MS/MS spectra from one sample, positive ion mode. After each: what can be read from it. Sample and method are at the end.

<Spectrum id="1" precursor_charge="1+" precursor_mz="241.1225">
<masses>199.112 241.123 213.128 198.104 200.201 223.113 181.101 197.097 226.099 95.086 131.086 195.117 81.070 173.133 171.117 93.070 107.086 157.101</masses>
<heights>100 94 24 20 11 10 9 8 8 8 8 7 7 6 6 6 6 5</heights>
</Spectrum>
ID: The ion is C16H17O2+. RT = 600 s

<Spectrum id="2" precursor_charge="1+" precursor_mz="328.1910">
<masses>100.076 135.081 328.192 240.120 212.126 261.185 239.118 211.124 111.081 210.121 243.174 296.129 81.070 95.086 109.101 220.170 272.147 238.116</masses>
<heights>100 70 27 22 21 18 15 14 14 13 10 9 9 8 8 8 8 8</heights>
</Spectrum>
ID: The ion is C20H26NO3+. RT = 601 s

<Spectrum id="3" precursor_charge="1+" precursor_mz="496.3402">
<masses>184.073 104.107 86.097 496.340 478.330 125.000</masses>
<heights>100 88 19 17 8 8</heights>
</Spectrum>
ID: Lipid: LPC 16:0 (C24H50NO7P, [M+H]+). The spectrum gives chain length, not branching or attachment site. RT = 602 s

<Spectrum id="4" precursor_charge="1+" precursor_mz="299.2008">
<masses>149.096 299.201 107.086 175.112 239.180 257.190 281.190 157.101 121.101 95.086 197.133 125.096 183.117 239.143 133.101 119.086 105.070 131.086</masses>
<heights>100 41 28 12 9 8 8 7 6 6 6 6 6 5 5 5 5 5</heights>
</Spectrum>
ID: The ion is C20H27O2+. RT = 603 s

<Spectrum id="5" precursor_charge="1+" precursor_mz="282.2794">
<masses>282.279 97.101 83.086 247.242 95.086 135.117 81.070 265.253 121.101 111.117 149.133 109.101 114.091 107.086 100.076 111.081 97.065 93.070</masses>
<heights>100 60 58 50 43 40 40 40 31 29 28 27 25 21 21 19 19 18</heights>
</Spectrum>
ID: The ion is C18H36NO+. Class: Fatty Acyls. RT = 605 s

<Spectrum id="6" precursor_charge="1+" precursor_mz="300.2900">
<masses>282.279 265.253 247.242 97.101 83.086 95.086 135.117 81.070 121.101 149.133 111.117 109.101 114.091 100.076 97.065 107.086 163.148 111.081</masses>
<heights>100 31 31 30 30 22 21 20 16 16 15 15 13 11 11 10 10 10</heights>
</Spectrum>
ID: The ion is C18H38NO2+. RT = 605 s

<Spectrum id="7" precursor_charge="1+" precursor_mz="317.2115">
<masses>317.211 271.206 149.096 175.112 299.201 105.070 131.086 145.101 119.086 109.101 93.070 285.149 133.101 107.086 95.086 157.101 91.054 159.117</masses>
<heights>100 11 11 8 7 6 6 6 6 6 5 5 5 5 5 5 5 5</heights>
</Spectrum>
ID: The ion is C20H29O3+. RT = 606 s

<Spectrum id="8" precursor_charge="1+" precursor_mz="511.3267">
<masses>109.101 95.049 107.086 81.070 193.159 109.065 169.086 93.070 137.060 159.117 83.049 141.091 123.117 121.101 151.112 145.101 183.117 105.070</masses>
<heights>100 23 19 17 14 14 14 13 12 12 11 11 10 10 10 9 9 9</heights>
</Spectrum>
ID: Ion C28H47O8+, likely [M+H]+ of C28H46O8; structure open. RT = 607 s

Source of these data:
Source given for the study: Ocean Environmental Samples
Acquired on: Q Exactive
Method: Q Exactive
Dataset: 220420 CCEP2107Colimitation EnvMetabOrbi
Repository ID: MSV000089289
